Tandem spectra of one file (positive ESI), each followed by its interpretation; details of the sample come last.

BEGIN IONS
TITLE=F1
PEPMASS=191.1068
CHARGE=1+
79.0545 5 C6H7+
81.0702 27 C6H9+
91.0543 4
93.0700 15 C7H9+ loss of C5H6O2
97.0649 35 C6H9O+ loss of C6H6O
105.0701 8 C8H9+ loss of C4H6O2
107.0856 10 C8H11+ loss of C4H4O2
109.0649 21 C7H9O+ loss of C5H6O
117.0700 9 C9H9+ loss of C3H6O2
119.0855 6 C9H11+ loss of C3H4O2
121.0650 8 C8H9O+ loss of C4H6O
121.1015 4
130.0775 3
131.0855 5 C10H11+ loss of C2H4O2
135.1170 30 C10H15+ loss of C2O2
145.1014 100 C11H13+ loss of CH2O2
163.1120 80 C11H15O+ loss of CO
191.1068 92 C12H15O2+ precursor
END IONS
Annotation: The ion is C12H15O2+. RT = 379 s

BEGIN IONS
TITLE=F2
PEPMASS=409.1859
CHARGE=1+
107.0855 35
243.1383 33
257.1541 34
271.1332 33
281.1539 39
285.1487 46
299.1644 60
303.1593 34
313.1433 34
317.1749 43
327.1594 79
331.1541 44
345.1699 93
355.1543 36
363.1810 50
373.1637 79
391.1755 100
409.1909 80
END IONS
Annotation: No confident match or formula. RT = 396 s

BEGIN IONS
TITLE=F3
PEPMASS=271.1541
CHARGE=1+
83.0494 15 C5H7O+
93.0698 11 C7H9+
107.0857 11 C8H11+
111.0805 44 C7H11O+
137.0597 17 C8H9O2+
141.0911 11 C8H13O2+
151.1117 10 C10H15O+
153.0909 10 C9H13O2+
165.1276 21 C11H17O+
169.0861 100 C9H13O3+
175.1121 15 C12H15O+ loss of C2H8O4
193.1226 35 C12H17O2+ loss of C2H6O3
211.1327 17 C12H19O3+ loss of C2H4O2
221.1171 23 C13H17O3+ loss of CH6O2
225.1483 10 C13H21O3+ loss of CH2O2
239.1277 17 C13H19O4+ loss of CH4O
253.1432 33 C14H21O4+ loss of H2O
271.1520 16 C14H23O5+ precursor
END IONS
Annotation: The ion is C14H23O5+. RT = 416 s

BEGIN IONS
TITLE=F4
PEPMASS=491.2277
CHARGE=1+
95.0856 58 C7H11+
107.0856 76 C8H11+
119.0853 80 C9H11+
121.1014 61 C9H13+
133.1014 50 C10H13+
145.1013 67 C11H13+
147.1170 60 C11H15+
159.1170 48 C12H15+
163.0752 48 C10H11O2+
171.1174 66 C13H15+
173.0965 52 C12H13O+
175.1117 54 C12H15O+
199.1122 51 C14H15O+
229.1229 51 C15H17O2+
409.2009 49 C25H29O5+ loss of CH6O4
427.2125 75 C25H31O6+ loss of CH2O2 + H2O
455.2021 60
473.2167 100 C26H33O8+ loss of H2O
END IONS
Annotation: Likely formula C26H34O9 ([M+H]+, ion C26H35O9+). RT = 438 s.
Ranked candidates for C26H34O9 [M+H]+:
- 19% Terreusterpene D, C=C1CC2C3(C)CCC(=O)C(C)(C)C3C(=O)C3(O)OC(=O)C(C1(C)C(=O)C(C)(O)C(=O)OC)C23C
- 3% C=C1CC2C3(C)C(O)CC(=O)C(C)(C)C3C(=O)C(O)C2(C)C2C(=O)OC(C)(C(=O)OC)C(=O)C12C (in silico)
- 78% not listed

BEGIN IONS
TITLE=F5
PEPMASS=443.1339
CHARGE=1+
121.1011 5 C9H13+
145.1010 5 C11H13+
291.0656 6 C18H11O4+
319.0967 5 C20H15O4+
321.0758 8 C19H13O5+
324.0617 6
333.1112 5
337.1061 6 C20H17O5+
339.0867 66 C19H15O6+
347.0921 6 C21H15O5+ loss of C2H8O4
353.1031 6 C20H17O6+ loss of C3H6O3
361.1072 28 C22H17O5+ loss of CH6O4
379.1174 31 C22H19O6+ loss of CH2O2 + H2O
397.1282 84 C22H21O7+ loss of CH2O2
407.1126 23 C23H19O7+ loss of 2 H2O
408.2110 5
425.1229 100 C23H21O8+ loss of H2O
425.1938 8
END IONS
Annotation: The ion is C23H23O9+. RT = 479 s

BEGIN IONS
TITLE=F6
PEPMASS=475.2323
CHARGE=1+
95.0856 64 C7H11+
107.0858 53 C8H11+
109.1014 57 C8H13+
119.0859 48 C9H11+
123.0804 52 C8H11O+
133.1014 60 C10H13+
135.0808 55 C9H11O+
135.1166 64 C10H15+
159.1169 57 C12H15+
161.1324 54 C12H17+
171.1171 51 C13H15+
191.1062 58 C12H15O2+
227.1060 67 C15H15O2+
255.1381 49 C17H19O2+
323.1983 50
411.2183 100 C25H31O5+ loss of CH2O2 + H2O
439.2107 63 C26H31O6+ loss of 2 H2O
457.2168 85
END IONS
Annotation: The ion is C26H35O8+. RT = 482 s.
Ranked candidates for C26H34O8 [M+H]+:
- 25% Terretonin D, C=C1CC2C3(C)CCC(=O)C(C)(C)C3C(=O)C(O)C2(C)C2C(=O)OC(C)(C(=O)OC)C(=O)C12C
- 8% Terreustoxin E, C=C1CC2C3(C)CCC(=O)C(C)(C)C3C(=O)C(O)C2(C)C2(C(=O)OC)C(=O)C(C)OC(=O)C12C
- 67% not listed

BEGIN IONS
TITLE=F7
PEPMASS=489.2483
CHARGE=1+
81.0700 66 C6H9+
83.0859 64 C6H11+
93.0698 67 C7H9+
95.0855 69 C7H11+
107.0856 99 C8H11+
109.1009 74 C8H13+
119.0858 77 C9H11+
123.1163 61 C9H15+
131.0860 65 C10H11+
133.1011 72 C10H13+
135.1172 65 C10H15+
145.1020 86 C11H13+
149.0964 72 C10H13O+
161.0963 62 C11H13O+
213.1287 68
323.1654 71 C21H23O3+
407.2212 100 C26H31O4+ loss of CH6O4
471.2357 62
END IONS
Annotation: The ion is C27H37O8+. RT = 482 s

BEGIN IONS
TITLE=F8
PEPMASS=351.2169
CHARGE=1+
81.0700 17 C6H9+
95.0856 46 C7H11+
135.1168 31 C10H15+
161.1326 24 C12H17+
177.1274 20 C12H17O+
187.1483 21 C14H19+
195.1379 67 C12H19O2+
221.1170 17 C13H17O3+
245.1903 17 C17H25O+
259.2057 18 C18H27O+ loss of C2H4O4
263.2006 25 C17H27O2+ loss of C3H4O3
269.1900 21 C19H25O+ loss of CH6O4
273.1852 24 C18H25O2+ loss of C2H6O3
287.2003 97 C19H27O2+ loss of CH2O2 + H2O
305.2113 16 C19H29O3+ loss of CH2O2
315.1955 100 C20H27O3+ loss of 2 H2O
333.2065 47 C20H29O4+ loss of H2O
351.2163 33 C20H31O5+ precursor
END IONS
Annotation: The ion is C20H31O5+. RT = 491 s

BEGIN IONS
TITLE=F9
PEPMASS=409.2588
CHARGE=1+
95.0856 66 C7H11+
107.0856 12 C8H11+
109.1012 9 C8H13+
121.1011 8 C9H13+
125.0962 26 C8H13O+
133.1013 31 C10H13+
159.1173 9 C12H15+
173.1326 13 C13H17+
175.1483 75 C13H19+
185.1325 9 C14H17+
187.1485 8 C14H19+
203.1430 9 C14H19O+
219.1381 27 C14H19O2+
221.1539 100 C14H21O2+
233.1535 22 C15H21O2+
265.1432 8 C15H21O4+
327.2319 33 C22H31O2+ loss of CH6O4
345.2430 14 C22H33O3+ loss of CH2O2 + H2O
END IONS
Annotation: The ion is C23H37O6+. RT = 493 s

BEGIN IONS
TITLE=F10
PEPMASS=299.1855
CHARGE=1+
81.0700 9 C6H9+
83.0493 25 C5H7O+
83.0858 6 C6H11+
93.0699 11 C7H9+
95.0857 13 C7H11+
97.0649 11 C6H9O+
101.0598 78 C5H9O2+
107.0855 15 C8H11+
109.1013 8 C8H13+
111.0441 100 C6H7O2+
111.0801 6 C7H11O+
129.0547 61 C6H9O3+
135.1169 40 C10H15+
147.0653 23 C6H11O4+
153.1275 35 C10H17O+
171.1381 8 C10H19O2+
235.2056 6
281.1763 6
END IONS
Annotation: The ion is C16H27O5+. RT = 512 s

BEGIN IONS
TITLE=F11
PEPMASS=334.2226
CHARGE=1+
81.0700 6 C6H9+
83.0492 15 C5H7O+
83.0857 4
93.0700 8 C7H9+
95.0858 8 C7H11+
97.0648 10 C6H9O+
101.0598 73 C5H9O2+
107.0856 9 C8H11+
109.1013 4
111.0441 100 C6H7O2+
129.0546 87 C6H9O3+
135.1169 50 C10H15+
147.0652 70 C6H11O4+
153.1275 78 C10H17O+
171.1380 71 C10H19O2+
281.1749 32 C16H25O4+ loss of 2 H2O + NH3
299.1855 31 C16H27O5+ loss of H2O + NH3
317.1964 13 C16H29O6+ loss of NH3
END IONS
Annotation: Likely formula C16H28O6 ([M+NH4]+, ion C16H32NO6+). RT = 512 s.
Ranked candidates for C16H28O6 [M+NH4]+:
- 17% O=C(O)CCCCCCCCCOC(=O)CCCCC(=O)O (in silico)
- 83% not listed

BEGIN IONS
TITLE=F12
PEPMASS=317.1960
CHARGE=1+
81.0702 7 C6H9+
83.0493 18 C5H7O+
83.0857 4 C6H11+
93.0700 9 C7H9+
95.0856 10 C7H11+
97.0649 11 C6H9O+
101.0598 84 C5H9O2+
107.0856 12 C8H11+
109.1012 5 C8H13+
111.0441 100
111.0803 4
129.0547 81 C6H9O3+
135.1169 50 C10H15+
147.0653 61 C6H11O4+
153.1275 70 C10H17O+
171.1381 40
281.1754 16 C16H25O4+ loss of 2 H2O
299.1860 10 C16H27O5+ loss of H2O
END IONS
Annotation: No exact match. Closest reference: 3-hydroxydecanoyl glutamic acid, CCCCCCCC(O)CC(=O)NC(CCC(=O)O)C(=O)O ([M+H]+ 318.1911), shifted by -0.9952 (+CH -N). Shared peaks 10, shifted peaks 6. Ion C16H29O6+, neutral C16H28O6. The link is tentative. RT = 514 s

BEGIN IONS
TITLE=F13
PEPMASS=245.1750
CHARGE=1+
81.0701 43 C6H9+
83.0857 40 C6H11+
93.0699 19 C7H9+
95.0855 37 C7H11+
97.0649 19 C6H9O+
97.1013 31 C7H13+
107.0857 41 C8H11+
109.1012 11 C8H13+
111.0806 18 C7H11O+
121.1013 28 C9H13+
125.0963 15 C8H13O+
131.0856 13 C10H11+
163.1482 100 C12H19+ loss of CH6O4
173.1327 41 C13H17+ loss of H8O4
181.1587 43 C12H21O+ loss of CH2O2 + H2O
191.1434 9 C13H19O+ loss of 3 H2O
227.1640 10 C13H23O3+ loss of H2O
245.1750 91 C13H25O4+ precursor
END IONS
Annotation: Level 3: C13H24O4 | [M+H]+ | Brassylic acid or isomer | O=C(O)CCCCCCCCCCCC(=O)O Branching and double-bond position are not determined by this spectrum. Belongs to Lipids and lipid-like molecules / Fatty Acyls. RT = 519 s

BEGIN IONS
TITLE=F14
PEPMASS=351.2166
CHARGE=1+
93.0699 17 C7H9+
95.0856 89 C7H11+
105.0699 17 C8H9+
109.1012 21 C8H13+
145.1014 29 C11H13+
147.1170 36 C11H15+
159.1169 73 C12H15+
173.1326 25 C13H17+
195.0653 20 C10H11O4+
205.1225 44 C13H17O2+
227.1794 27 C17H23+
231.1382 23 C15H19O2+
269.1897 18 C19H25O+ loss of CH6O4
273.1833 18
287.2003 77 C19H27O2+ loss of CH2O2 + H2O
315.1956 100 C20H27O3+ loss of 2 H2O
333.2064 32 C20H29O4+ loss of H2O
351.2160 29 C20H31O5+ precursor
END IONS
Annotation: Likely formula C20H30O5 ([M+H]+, ion C20H31O5+). RT = 529 s

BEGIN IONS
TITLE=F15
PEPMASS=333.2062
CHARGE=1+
95.0855 57 C7H11+
109.1013 15 C8H13+
145.1013 36 C11H13+
147.1170 29 C11H15+
157.1014 17 C12H13+
159.1169 100 C12H15+
171.1172 16 C13H15+
173.1324 19 C13H17+
185.1326 13 C14H17+
203.1063 16 C13H15O2+
205.1224 36
227.1798 24
231.1382 17
273.1852 13 C18H25O2+ loss of C2H4O2
287.2004 54 C19H27O2+ loss of CH2O2
297.1853 13 C20H25O2+ loss of 2 H2O
315.1954 53 C20H27O3+ loss of H2O
333.2066 25 C20H29O4+ precursor
END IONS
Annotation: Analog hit: 12,15-dihydroxy-7-methyl-8-oxabicyclo[11.3.0]hexadeca-2,10-dien-9-one | CC1CCCC=CC2CC(O)CC2C(O)C=CC(=O)O1 | [M+H-H2O]+ | delta +70.0419 | +C4H6O. 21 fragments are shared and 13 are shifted. Ion formula C20H29O4+. The scaffold is a hypothesis. Co-elutes with F14, which gives this ion as a fragment: possibly formed in the source. RT = 530 s

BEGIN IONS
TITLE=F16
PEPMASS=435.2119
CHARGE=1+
115.0754 20 C6H11O2+
146.9819 25 C2H5NaO4P+
203.0446 7 C6H13NaO4P+
221.0547 12 C6H15NaO5P+
321.1439 100 C12H27NaO6P+
435.2115 7 C18H37NaO8P+ precursor
END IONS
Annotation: Likely formula C18H37O8P ([M+Na]+, ion C18H37NaO8P+). Class: Organic phosphoric acids and derivatives. RT = 612 s.
Ranked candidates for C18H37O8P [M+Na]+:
- 11% bis(2-butoxyethyl) 2-(4-oxobutoxy)ethyl phosphate, CCCCOCCOP(=O)(OCCOCCCC)OCCOCCCC=O
- 8% CCCCOCCOP(=O)(OCCOCCCC)OCCOC(=O)CCC (in silico)
- 3% CCCCOCCOP(=O)(OCCOCCCC)OCCOC(=O)C(C)C (in silico)
- 78% not listed

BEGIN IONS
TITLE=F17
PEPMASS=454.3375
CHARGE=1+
85.1012 25 C6H13+
89.0597 100 C4H9O2+
104.9382 3
115.0716 4
127.1482 9 C9H19+
133.0859 43 C6H13O3+
145.8600 5
148.8301 4
177.1119 13 C8H17O4+
215.2011 8 C13H27O2+
259.2258 5
260.1993 4
283.1752 21 C12H27O7+
409.3173 22 C21H45O7+ loss of CH3NO
413.2689 9
454.3384 7 C22H48NO8+ precursor
END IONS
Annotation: Likely formula C22H44O8 ([M+NH4]+, ion C22H48NO8+). Class: Carboxylic acids and derivatives. RT = 629 s.
Ranked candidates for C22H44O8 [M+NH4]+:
- 14% CCCCCCCCCOCCOCCOCCOCCOCCOCCOC=O (in silico)
- 86% not listed

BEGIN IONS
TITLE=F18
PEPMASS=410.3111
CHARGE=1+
85.1014 20 C6H13+
89.0598 100 C4H9O2+
127.1481 4 C9H19+
133.0859 56 C6H13O3+
151.0965 7 C6H15O4+
171.1750 6 C11H23O+
177.1122 13 C8H17O4+
195.1234 3
215.2007 11 C13H27O2+
239.1489 38 C10H23O6+
259.2270 6 C15H31O3+
365.2899 46 C19H41O6+ loss of CH3NO
410.3102 3 C20H44NO7+ precursor
END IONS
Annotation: Likely formula C20H40O7 ([M+NH4]+, ion C20H44NO7+). Class: Carboxylic acids and derivatives. RT = 631 s.
Ranked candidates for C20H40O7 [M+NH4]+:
- 14% CCCCCCCCCOCCOCCOCCOCCOCCOC=O (in silico)
- 86% not listed

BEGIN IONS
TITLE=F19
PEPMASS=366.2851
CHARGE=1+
85.1013 26 C6H13+
89.0599 100 C4H9O2+
133.0861 53 C6H13O3+
136.1257 5
177.1125 15 C8H17O4+
195.1228 59 C8H19O5+
238.8793 6
298.2382 18 C17H32NO3+ loss of CH8O3
321.2644 53 C17H37O5+ loss of CH3NO
END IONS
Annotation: Likely formula C18H36O6 ([M+NH4]+, ion C18H40NO6+). Class: Carboxylic acids and derivatives. RT = 634 s

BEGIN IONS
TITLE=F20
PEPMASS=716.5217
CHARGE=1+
79.0544 3
81.0700 14 C6H9+
83.0856 17 C6H11+
93.0699 5 C7H9+
95.0855 19 C7H11+
97.1012 12 C7H13+
107.0853 5 C8H11+
109.1014 9 C8H13+
111.1165 5 C8H15+
121.1016 11 C9H13+
123.1168 5 C9H15+
135.1168 12 C10H15+
137.1322 3
149.1324 6 C11H17+
184.0736 6 C5H15NO4P+
237.2219 5 C16H29O+
265.2528 5 C18H33O+
575.5042 100 C37H67O4+
END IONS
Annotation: The ion is C39H75NO8P+. Class: Glycerophospholipids. RT = 650 s

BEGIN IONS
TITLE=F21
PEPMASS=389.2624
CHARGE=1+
114.0373 12 C5H8NS+
183.0953 100 C9H15N2S+
333.2025 3
389.2624 44 C23H37N2OS+ precursor
END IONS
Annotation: Formula C23H36N2OS ([M+H]+), rings plus double bonds: 7. No structure assigned. RT = 681 s

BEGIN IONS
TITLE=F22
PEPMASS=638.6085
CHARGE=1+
90.9769 7
216.9234 3
283.2634 100 C18H35O2+
311.2947 92 C20H39O2+
638.6074 47 C40H80NO4+ precursor
END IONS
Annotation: The ion is C40H80NO4+. RT = 785 s

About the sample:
Source given for the study: environmental samples
Instrument: Q Exactive
Preparation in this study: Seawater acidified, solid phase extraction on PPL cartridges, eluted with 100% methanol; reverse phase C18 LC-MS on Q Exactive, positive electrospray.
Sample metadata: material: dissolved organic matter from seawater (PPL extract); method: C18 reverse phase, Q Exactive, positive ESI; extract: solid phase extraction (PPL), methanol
Dataset: Lab ETNP 2017 and 2018
Tags: DOM, marine metabolomes
MassIVE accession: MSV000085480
